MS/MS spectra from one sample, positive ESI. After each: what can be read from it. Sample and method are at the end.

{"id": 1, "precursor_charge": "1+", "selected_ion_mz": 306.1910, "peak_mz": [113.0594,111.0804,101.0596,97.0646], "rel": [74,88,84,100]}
Composition C14H28NO6+; not identified further. Confidence 0.99. RT 0.0 min. Energy setting: 30.
Assigned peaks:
- 113.0594 C6H9O2+ loss of C8H19NO4
- 111.0804 C7H11O+ loss of C7H17NO5
- 101.0596 C5H9O2+
- 97.0646 C6H9O+

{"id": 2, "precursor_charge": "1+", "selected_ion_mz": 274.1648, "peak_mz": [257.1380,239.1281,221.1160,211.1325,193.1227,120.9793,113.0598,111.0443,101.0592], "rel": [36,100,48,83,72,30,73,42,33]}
Composition C13H24NO5+; not identified further. Confidence 1.00. RT 0.0 min. Energy setting: 30.
Assigned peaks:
- 257.1380 C13H21O5+ loss of NH3
- 239.1281 C13H19O4+ loss of H2O + NH3
- 221.1160 C13H17O3+ loss of 2 H2O + NH3
- 211.1325 C12H19O3+ loss of CH5NO2
- 193.1227 C12H17O2+ loss of CH7NO3
- 113.0598 C6H9O2+ loss of C7H15NO3
- 111.0443 C6H7O2+ loss of C7H17NO3
- 101.0592 C5H9O2+ loss of C8H15NO3

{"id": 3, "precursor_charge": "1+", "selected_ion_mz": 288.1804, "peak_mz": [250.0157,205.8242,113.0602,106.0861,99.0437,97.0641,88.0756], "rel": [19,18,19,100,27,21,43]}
Composition C14H26NO5+; not identified further. Confidence 0.97. RT 0.1 min. Energy setting: 30.
Assigned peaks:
- 113.0602 C6H9O2+ loss of C8H17NO3
- 106.0861 C4H12NO2+ loss of C10H14O3
- 99.0437 C5H7O2+ loss of C9H19NO3
- 97.0641 C6H9O+ loss of C8H17NO4
- 88.0756 C4H10NO+

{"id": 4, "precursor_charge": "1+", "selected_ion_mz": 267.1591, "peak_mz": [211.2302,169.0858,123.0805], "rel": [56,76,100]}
Composition C15H23O4+; not identified further. Confidence 0.99. RT 0.1 min. Energy setting: 30.
Assigned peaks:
- 169.0858 C9H13O3+ loss of C6H10O
- 123.0805 C8H11O+ loss of C7H12O3

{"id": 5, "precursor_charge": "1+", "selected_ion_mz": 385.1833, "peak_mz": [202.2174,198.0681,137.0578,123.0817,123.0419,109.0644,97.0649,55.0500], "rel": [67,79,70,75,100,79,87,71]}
C17H30NaO8+; most likely C17H30O8 as [M+Na]+. No structure assigned. This ion alone may not settle the call. Confidence 0.90. RT 0.1 min. Energy setting: 30.
Assigned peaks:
- 198.0681 C13H10O2+•
- 137.0578 C6H10NaO2+
- 123.0419 C5H8NaO2+
- 109.0644 C7H9O+
- 97.0649 C6H9O+

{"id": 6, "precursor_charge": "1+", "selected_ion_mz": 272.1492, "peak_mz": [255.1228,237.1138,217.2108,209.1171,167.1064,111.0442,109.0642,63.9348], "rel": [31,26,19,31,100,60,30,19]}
Ion formula probably C13H22NO5+. Confidence 0.83. RT 0.1 min. Energy setting: 30.
Assigned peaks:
- 255.1228 C13H19O5+ loss of NH3
- 209.1171 C12H17O3+ loss of CH5NO2
- 167.1064 C10H15O2+ loss of C3H7NO3
- 111.0442 C6H7O2+ loss of C7H15NO3
- 109.0642 C7H9O+ loss of C6H13NO4

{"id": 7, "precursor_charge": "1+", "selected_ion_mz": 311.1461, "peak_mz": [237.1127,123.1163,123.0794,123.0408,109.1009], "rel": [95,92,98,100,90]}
Composition C14H24NaO6+; not identified further. This ion alone may not settle the call. Confidence 0.97. RT 0.1 min. Energy setting: 30.
Assigned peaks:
- 237.1127 C13H17O4+ loss of CH7NaO2
- 123.1163 C9H15+ loss of C5H9NaO6
- 123.0794 C8H11O+ loss of C6H13NaO5
- 123.0408 C5H8NaO2+ loss of C9H16O4
- 109.1009 C8H13+

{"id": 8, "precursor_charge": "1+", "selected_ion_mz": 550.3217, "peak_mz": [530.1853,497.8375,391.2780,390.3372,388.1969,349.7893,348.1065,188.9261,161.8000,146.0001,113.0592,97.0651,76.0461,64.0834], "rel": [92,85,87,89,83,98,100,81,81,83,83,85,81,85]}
No annotation. RT 0.1 min. Energy setting: 30.

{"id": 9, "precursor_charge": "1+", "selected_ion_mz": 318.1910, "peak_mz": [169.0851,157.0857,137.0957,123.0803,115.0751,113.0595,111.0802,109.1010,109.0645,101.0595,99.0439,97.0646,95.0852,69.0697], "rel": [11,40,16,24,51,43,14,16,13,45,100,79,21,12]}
Composition C15H28NO6+; not identified further. Confidence 0.98. RT 0.1 min. Energy setting: 30.
Assigned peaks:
- 169.0851 C9H13O3+ loss of C6H15NO3
- 157.0857 C8H13O3+ loss of C7H15NO3
- 137.0957 C9H13O+ loss of C6H15NO5
- 123.0803 C8H11O+ loss of C7H17NO5
- 115.0751 C6H11O2+
- 113.0595 C6H9O2+
- 111.0802 C7H11O+
- 109.1010 C8H13+
- 109.0645 C7H9O+
- 101.0595 C5H9O2+
- 99.0439 C5H7O2+
- 97.0646 C6H9O+
- 95.0852 C7H11+
- 69.0697 C5H9+

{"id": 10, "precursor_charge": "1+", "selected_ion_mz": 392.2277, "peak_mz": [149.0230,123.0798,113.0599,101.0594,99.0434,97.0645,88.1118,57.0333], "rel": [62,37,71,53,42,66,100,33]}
Ion formula probably C18H34NO8+. Confidence 0.69. RT 0.1 min. Energy setting: 30.
Assigned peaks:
- 149.0230 C8H5O3+
- 123.0798 C8H11O+
- 113.0599 C6H9O2+
- 101.0594 C5H9O2+
- 99.0434 C5H7O2+
- 97.0645 C6H9O+
- 88.1118 C5H14N+
- 57.0333 C3H5O+

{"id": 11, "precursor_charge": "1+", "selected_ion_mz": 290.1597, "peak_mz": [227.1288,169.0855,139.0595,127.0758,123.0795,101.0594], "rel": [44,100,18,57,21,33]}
Composition C13H24NO6+; not identified further. Confidence 0.95. RT 0.1 min. Energy setting: 30.
Assigned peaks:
- 169.0855 C9H13O3+ loss of C4H11NO3
- 139.0595 C4H11O5+ loss of C9H13NO
- 127.0758 C7H11O2+ loss of C6H13NO4
- 123.0795 C8H11O+ loss of C5H13NO5
- 101.0594 C5H9O2+ loss of C8H15NO4

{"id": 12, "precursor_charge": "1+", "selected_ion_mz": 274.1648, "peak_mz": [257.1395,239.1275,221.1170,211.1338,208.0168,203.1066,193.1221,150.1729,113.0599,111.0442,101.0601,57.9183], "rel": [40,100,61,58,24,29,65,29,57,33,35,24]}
C13H24NO5+; most likely C13H20O5 as [M+NH4]+. No structure assigned. Confidence 0.94. RT 0.1 min. Energy setting: 30.
Assigned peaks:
- 239.1275 C13H19O4+ loss of H2O + NH3
- 221.1170 C13H17O3+ loss of 2 H2O + NH3
- 203.1066 C13H15O2+ loss of H9NO3
- 193.1221 C12H17O2+ loss of CH7NO3
- 113.0599 C6H9O2+ loss of C7H15NO3
- 111.0442 C6H7O2+ loss of C7H17NO3
- 101.0601 C5H9O2+ loss of C8H15NO3
Possible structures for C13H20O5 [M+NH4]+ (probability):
- CC1CC(C)(C2OC(=O)C(C)C(O)C2C)OC1=O, p=0.19
- CC(=O)C1(C)CC2(O)CC(C)(C(C)=O)OC2(C)O1, p=0.08
- something else, p=0.73

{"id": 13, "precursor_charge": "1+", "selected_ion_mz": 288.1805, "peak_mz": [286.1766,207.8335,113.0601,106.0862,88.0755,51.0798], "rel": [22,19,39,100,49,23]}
Composition C14H26NO5+; not identified further. Confidence 0.97. RT 0.2 min. Energy setting: 30.
Assigned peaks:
- 113.0601 C6H9O2+ loss of C8H17NO3
- 106.0862 C4H12NO2+ loss of C10H14O3
- 88.0755 C4H10NO+

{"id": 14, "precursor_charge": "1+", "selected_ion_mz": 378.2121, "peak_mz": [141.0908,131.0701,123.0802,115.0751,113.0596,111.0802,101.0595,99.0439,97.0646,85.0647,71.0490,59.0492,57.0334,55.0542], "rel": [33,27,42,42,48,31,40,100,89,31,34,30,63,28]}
Composition C17H32NO8+; not identified further. Confidence 0.91. RT 0.2 min. Energy setting: 30.
Assigned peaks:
- 141.0908 C8H13O2+
- 131.0701 C6H11O3+
- 123.0802 C8H11O+
- 115.0751 C6H11O2+
- 113.0596 C6H9O2+
- 111.0802 C7H11O+
- 101.0595 C5H9O2+
- 99.0439 C5H7O2+
- 97.0646 C6H9O+
- 85.0647 C5H9O+
- 71.0490 C4H7O+
- 59.0492 C3H7O+
- 57.0334 C3H5O+
- 55.0542 C4H7+

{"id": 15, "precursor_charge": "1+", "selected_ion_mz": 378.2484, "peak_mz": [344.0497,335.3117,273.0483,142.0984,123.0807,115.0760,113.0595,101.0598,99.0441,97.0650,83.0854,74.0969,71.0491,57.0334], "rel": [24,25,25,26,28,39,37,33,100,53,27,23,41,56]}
Composition C18H36NO7+; not identified further. Confidence 0.96. RT 0.2 min. Energy setting: 30.
Assigned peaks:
- 123.0807 C8H11O+
- 115.0760 C6H11O2+
- 113.0595 C6H9O2+
- 101.0598 C5H9O2+
- 99.0441 C5H7O2+
- 97.0650 C6H9O+
- 83.0854 C6H11+
- 74.0969 C4H12N+
- 71.0491 C4H7O+
- 57.0334 C3H5O+

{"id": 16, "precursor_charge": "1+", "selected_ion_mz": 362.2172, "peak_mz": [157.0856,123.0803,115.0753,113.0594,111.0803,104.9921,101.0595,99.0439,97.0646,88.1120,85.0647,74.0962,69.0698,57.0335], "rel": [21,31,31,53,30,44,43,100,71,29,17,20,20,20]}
Ion formula probably C17H32NO7+. Confidence 0.59. RT 0.2 min. Energy setting: 30.
Assigned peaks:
- 157.0856 C8H13O3+
- 123.0803 C8H11O+
- 115.0753 C6H11O2+
- 113.0594 C6H9O2+
- 111.0803 C7H11O+
- 101.0595 C5H9O2+
- 99.0439 C5H7O2+
- 97.0646 C6H9O+
- 85.0647 C5H9O+
- 69.0698 C5H9+
- 57.0335 C3H5O+

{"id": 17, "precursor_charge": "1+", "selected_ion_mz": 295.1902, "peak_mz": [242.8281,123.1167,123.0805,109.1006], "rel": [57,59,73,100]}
Composition C17H27O4+; not identified further. Confidence 0.99. RT 0.2 min. Energy setting: 30.
Assigned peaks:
- 123.1167 C9H15+ loss of C8H12O4
- 123.0805 C8H11O+ loss of C9H16O3
- 109.1006 C8H13+ loss of C9H14O4

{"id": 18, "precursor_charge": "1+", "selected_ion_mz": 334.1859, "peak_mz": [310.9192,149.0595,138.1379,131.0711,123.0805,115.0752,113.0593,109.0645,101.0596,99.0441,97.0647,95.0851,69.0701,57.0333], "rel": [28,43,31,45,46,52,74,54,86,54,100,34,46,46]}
Composition C15H28NO7+; not identified further. Confidence 0.97. RT 0.2 min. Energy setting: 30.
Assigned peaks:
- 149.0595 C9H9O2+ loss of C6H19NO5
- 123.0805 C8H11O+
- 115.0752 C6H11O2+
- 113.0593 C6H9O2+
- 109.0645 C7H9O+
- 101.0596 C5H9O2+
- 99.0441 C5H7O2+
- 97.0647 C6H9O+
- 95.0851 C7H11+
- 69.0701 C5H9+
- 57.0333 C3H5O+

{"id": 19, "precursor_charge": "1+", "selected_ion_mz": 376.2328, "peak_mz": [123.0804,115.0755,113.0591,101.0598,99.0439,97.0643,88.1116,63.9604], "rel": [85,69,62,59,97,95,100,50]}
Ion formula probably C18H34NO7+. Confidence 0.67. RT 0.2 min. Energy setting: 30.
Assigned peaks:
- 123.0804 C8H11O+
- 115.0755 C6H11O2+
- 113.0591 C6H9O2+
- 101.0598 C5H9O2+
- 99.0439 C5H7O2+
- 97.0643 C6H9O+
- 88.1116 C5H14N+

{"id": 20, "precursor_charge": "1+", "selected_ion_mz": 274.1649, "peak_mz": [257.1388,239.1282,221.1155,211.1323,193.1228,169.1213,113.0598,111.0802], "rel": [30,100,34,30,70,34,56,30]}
C13H24NO5+; most likely C13H20O5 as [M+NH4]+. No structure assigned. Confidence 0.95. RT 0.3 min. Energy setting: 30.
Assigned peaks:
- 257.1388 C13H21O5+ loss of NH3
- 239.1282 C13H19O4+ loss of H2O + NH3
- 211.1323 C12H19O3+ loss of CH5NO2
- 193.1228 C12H17O2+ loss of CH7NO3
- 169.1213 C10H17O2+ loss of C3H7NO3
- 113.0598 C6H9O2+ loss of C7H15NO3
- 111.0802 C7H11O+ loss of C6H13NO4
Possible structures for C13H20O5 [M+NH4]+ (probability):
- CC1CC(C)(C2OC(=O)C(C)C(O)C2C)OC1=O, p=0.20
- CC(=O)C1(C)CC2(O)CC(C)(C(C)=O)OC2(C)O1, p=0.08
- something else, p=0.72

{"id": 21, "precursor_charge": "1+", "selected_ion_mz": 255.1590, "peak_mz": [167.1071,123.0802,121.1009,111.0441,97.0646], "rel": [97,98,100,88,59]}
Composition C14H23O4+; not identified further. Confidence 0.94. RT 0.3 min. Energy setting: 30.
Assigned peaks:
- 167.1071 C10H15O2+ loss of C4H8O2
- 123.0802 C8H11O+ loss of C6H12O3
- 121.1009 C9H13+ loss of C5H10O4
- 111.0441 C6H7O2+ loss of C8H16O2
- 97.0646 C6H9O+ loss of C8H14O3
Possible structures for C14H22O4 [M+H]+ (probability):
- CCOC(=O)C1C(C)=CC(OC(C)=O)CC1(C)C, p=0.07
- CCOC(=O)CC1(C2CC=C(C)CC2)OCCO1, p=0.04
- something else, p=0.89

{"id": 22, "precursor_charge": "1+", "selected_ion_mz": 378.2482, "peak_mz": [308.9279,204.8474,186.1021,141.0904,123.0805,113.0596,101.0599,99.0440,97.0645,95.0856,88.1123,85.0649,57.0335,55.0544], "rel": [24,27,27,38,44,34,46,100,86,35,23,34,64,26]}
Composition C18H36NO7+; not identified further. Confidence 0.99. RT 0.3 min. Energy setting: 30.
Assigned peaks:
- 141.0904 C8H13O2+
- 123.0805 C8H11O+
- 113.0596 C6H9O2+
- 101.0599 C5H9O2+
- 99.0440 C5H7O2+
- 97.0645 C6H9O+
- 95.0856 C7H11+
- 85.0649 C5H9O+
- 57.0335 C3H5O+
- 55.0544 C4H7+

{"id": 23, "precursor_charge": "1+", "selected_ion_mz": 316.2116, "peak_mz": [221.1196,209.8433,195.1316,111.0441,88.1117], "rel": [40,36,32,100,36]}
Composition C16H30NO5+; not identified further. Confidence 0.90. RT 0.3 min. Energy setting: 30.
Assigned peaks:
- 111.0441 C6H7O2+
- 88.1117 C5H14N+

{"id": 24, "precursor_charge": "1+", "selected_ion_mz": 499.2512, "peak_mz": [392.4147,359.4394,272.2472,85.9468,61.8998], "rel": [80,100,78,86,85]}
Not annotated. RT 0.3 min. Energy setting: 30.

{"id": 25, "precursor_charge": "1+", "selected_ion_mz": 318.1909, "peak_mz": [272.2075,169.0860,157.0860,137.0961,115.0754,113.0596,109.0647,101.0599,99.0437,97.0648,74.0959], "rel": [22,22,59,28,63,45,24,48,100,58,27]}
Composition C15H28NO6+; not identified further. Confidence 0.98. RT 0.3 min. Energy setting: 30.
Assigned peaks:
- 169.0860 C9H13O3+ loss of C6H15NO3
- 157.0860 C8H13O3+ loss of C7H15NO3
- 137.0961 C9H13O+ loss of C6H15NO5
- 115.0754 C6H11O2+
- 113.0596 C6H9O2+
- 109.0647 C7H9O+
- 101.0599 C5H9O2+
- 99.0437 C5H7O2+
- 97.0648 C6H9O+

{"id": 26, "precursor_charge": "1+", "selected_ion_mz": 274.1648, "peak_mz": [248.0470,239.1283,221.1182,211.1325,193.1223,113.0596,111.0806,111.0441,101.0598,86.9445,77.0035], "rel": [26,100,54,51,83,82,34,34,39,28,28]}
C13H24NO5+; most likely C13H20O5 as [M+NH4]+. No structure assigned. Confidence 0.94. RT 0.4 min. Energy setting: 30.
Assigned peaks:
- 239.1283 C13H19O4+ loss of H2O + NH3
- 211.1325 C12H19O3+ loss of CH5NO2
- 193.1223 C12H17O2+ loss of CH7NO3
- 113.0596 C6H9O2+ loss of C7H15NO3
- 111.0806 C7H11O+ loss of C6H13NO4
- 111.0441 C6H7O2+ loss of C7H17NO3
- 101.0598 C5H9O2+ loss of C8H15NO3
Possible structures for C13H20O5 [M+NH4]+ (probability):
- CC1CC(C)(C2OC(=O)C(C)C(O)C2C)OC1=O, p=0.19
- CC(=O)C1(C)CC2(O)CC(C)(C(C)=O)OC2(C)O1, p=0.08
- something else, p=0.73

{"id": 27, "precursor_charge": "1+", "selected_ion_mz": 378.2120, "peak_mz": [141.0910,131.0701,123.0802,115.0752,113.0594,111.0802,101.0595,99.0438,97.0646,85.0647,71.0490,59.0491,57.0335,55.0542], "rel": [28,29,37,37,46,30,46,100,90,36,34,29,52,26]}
Composition C17H32NO8+; not identified further. Confidence 0.91. RT 0.4 min. Energy setting: 30.
Assigned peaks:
- 141.0910 C8H13O2+
- 131.0701 C6H11O3+
- 123.0802 C8H11O+
- 115.0752 C6H11O2+
- 113.0594 C6H9O2+
- 111.0802 C7H11O+
- 101.0595 C5H9O2+
- 99.0438 C5H7O2+
- 97.0646 C6H9O+
- 85.0647 C5H9O+
- 71.0490 C4H7O+
- 59.0491 C3H7O+
- 57.0335 C3H5O+
- 55.0542 C4H7+

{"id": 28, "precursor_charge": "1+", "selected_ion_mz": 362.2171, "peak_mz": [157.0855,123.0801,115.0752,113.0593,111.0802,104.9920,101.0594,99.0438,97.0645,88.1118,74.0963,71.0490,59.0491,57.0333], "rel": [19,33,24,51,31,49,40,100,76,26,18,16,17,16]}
Ion formula probably C17H32NO7+. Confidence 0.59. RT 0.4 min. Energy setting: 30.
Assigned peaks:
- 157.0855 C8H13O3+
- 123.0801 C8H11O+
- 115.0752 C6H11O2+
- 113.0593 C6H9O2+
- 111.0802 C7H11O+
- 101.0594 C5H9O2+
- 99.0438 C5H7O2+
- 97.0645 C6H9O+
- 71.0490 C4H7O+
- 59.0491 C3H7O+
- 57.0333 C3H5O+

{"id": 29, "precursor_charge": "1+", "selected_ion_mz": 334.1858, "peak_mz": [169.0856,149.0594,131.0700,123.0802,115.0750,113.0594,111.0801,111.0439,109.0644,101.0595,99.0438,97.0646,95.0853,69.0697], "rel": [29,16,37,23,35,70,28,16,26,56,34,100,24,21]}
Composition C15H28NO7+; not identified further. Confidence 0.98. RT 0.4 min. Energy setting: 30.
Assigned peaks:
- 169.0856 C9H13O3+ loss of C6H15NO4
- 149.0594 C9H9O2+ loss of C6H19NO5
- 131.0700 C6H11O3+
- 123.0802 C8H11O+
- 115.0750 C6H11O2+
- 113.0594 C6H9O2+
- 111.0801 C7H11O+
- 111.0439 C6H7O2+
- 109.0644 C7H9O+
- 101.0595 C5H9O2+
- 99.0438 C5H7O2+
- 97.0646 C6H9O+
- 95.0853 C7H11+
- 69.0697 C5H9+

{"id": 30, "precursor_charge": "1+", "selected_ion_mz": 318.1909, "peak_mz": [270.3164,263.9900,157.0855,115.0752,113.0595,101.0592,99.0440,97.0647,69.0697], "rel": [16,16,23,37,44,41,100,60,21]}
C15H28NO6+; most likely C15H24O6 as [M+NH4]+. No structure assigned. Confidence 0.89. RT 0.4 min. Energy setting: 30.
Assigned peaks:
- 157.0855 C8H13O3+ loss of C7H15NO3
- 115.0752 C6H11O2+
- 113.0595 C6H9O2+
- 101.0592 C5H9O2+
- 99.0440 C5H7O2+
- 97.0647 C6H9O+
- 69.0697 C5H9+

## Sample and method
Organism: Caenorhabditis elegans
Instrument: Thermo Orbitrap ID-X Tribrid
Genotype: osm-8(dr170) mutant
Material: whole worms (day 1 adults)
Time: day 1 adult
Method: positive mode lipidomics, C18
Medium: NGM plates with OP50, 51 mM NaCl
This injection: sample source: C.Elegans tissue
Study: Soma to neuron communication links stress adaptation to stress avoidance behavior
